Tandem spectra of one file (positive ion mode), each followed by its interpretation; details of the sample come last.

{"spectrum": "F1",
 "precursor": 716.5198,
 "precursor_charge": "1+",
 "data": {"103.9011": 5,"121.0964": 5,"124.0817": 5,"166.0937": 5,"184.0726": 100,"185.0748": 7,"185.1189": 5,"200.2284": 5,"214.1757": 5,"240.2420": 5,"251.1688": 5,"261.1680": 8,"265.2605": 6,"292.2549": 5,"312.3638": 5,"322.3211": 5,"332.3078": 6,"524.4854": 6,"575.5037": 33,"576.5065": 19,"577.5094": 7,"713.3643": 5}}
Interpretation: Composition C39H75NO8P+; not identified further. Class: Glycerophospholipids. Estimated probability 0.98. Elutes at 10.5 min.
Assigned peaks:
- 261.1680 C13H25O5+
- 312.3638 C21H46N+
- 524.4854 C36H62NO+
- 575.5037 C37H67O4+

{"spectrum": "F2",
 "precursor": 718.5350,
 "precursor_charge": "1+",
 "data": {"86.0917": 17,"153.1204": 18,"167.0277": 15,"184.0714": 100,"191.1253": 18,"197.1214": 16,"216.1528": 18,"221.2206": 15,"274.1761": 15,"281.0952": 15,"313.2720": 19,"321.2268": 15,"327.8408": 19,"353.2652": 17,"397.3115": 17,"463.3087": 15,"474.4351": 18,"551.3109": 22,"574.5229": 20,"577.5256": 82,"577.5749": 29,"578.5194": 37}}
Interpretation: [M+H]+ of PC 31:1, C39H76NO8P (rule-based lipid annotation). Elutes at 12.1 min.
Assigned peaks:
- 313.2720 C19H37O3+

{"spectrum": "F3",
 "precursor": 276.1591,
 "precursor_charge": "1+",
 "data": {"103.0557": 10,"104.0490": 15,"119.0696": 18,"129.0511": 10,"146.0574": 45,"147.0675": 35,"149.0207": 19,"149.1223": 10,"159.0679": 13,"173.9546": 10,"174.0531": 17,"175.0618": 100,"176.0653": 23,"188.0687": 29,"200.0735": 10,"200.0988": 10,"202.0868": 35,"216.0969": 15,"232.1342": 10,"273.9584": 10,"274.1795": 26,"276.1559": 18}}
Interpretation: Likely formula C16H21NO3 ([M+H]+, ion C16H22NO3+). Estimated probability 0.90. Elutes at 9.8 min.
Assigned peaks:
- 104.0490 C7H6N+
- 119.0696 C5H11O3+
- 147.0675 C9H9NO+•
- 159.0679 C10H9NO+•
- 175.0618 C10H9NO2+•
- 202.0868 C12H12NO2+ loss of C4H10O
- 232.1342 C14H18NO2+ loss of C2H4O
- 276.1559 C16H22NO3+ precursor
Structure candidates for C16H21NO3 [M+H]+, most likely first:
- 0.08 3-hydroxy-2-(7-hydroxyheptyl)-1H-quinolin-4-one, OCCCCCCCc1nc2ccccc2c(O)c1O (in silico)
- 0.03 CCCC(O)CCCc1nc2ccccc2c(O)c1O (in silico)
- 0.89 other

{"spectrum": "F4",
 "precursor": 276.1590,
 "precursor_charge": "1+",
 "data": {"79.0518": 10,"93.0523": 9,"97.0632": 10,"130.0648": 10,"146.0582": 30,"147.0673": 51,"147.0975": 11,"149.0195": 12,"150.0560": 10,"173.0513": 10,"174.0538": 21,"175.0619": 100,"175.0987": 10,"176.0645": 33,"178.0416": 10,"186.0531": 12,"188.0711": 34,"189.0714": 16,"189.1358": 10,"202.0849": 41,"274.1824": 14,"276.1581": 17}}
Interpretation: Likely formula C16H21NO3 ([M+H]+, ion C16H22NO3+). Estimated probability 0.91. Elutes at 11.3 min.
Assigned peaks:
- 130.0648 C9H8N+
- 147.0673 C9H9NO+•
- 174.0538 C10H8NO2+
- 175.0619 C10H9NO2+•
- 175.0987 C11H13NO+•
- 188.0711 C11H10NO2+ loss of C5H12O
- 202.0849 C12H12NO2+ loss of C4H10O
- 276.1581 C16H22NO3+ precursor

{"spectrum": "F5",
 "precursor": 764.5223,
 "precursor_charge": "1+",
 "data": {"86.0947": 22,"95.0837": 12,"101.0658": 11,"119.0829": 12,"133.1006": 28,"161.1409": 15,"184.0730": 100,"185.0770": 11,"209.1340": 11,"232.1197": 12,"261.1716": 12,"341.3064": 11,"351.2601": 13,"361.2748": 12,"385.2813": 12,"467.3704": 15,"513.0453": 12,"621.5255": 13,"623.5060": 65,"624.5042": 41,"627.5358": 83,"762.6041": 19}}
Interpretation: Composition C43H75NO8P+; not identified further. Class: Glycerophospholipids. Estimated probability 0.90. Elutes at 12.0 min.
Assigned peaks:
- 133.1006 C10H13+
- 261.1716 C16H23NO2+•
- 341.3064 C21H41O3+
- 361.2748 C23H37O3+
- 467.3704 C28H51O5+
- 623.5060 C41H67O4+
- 627.5358 C41H71O4+

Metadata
Study organism: Pseudomonas aeruginosa group
Instrument: maXis
Study design: Sputum samples from people with cystic fibrosis, healthy controls and a control group were grown in artificial media mimicking the CF lung at different pH values. The design tests how medium pH affects the metabolome of the resulting cultures. Raw sputum samples are also included.
Setting: pH 5.5
Material: sputum culture in artificial CF medium
Health: cystic fibrosis
Study: WinCF pH Experiments
MassIVE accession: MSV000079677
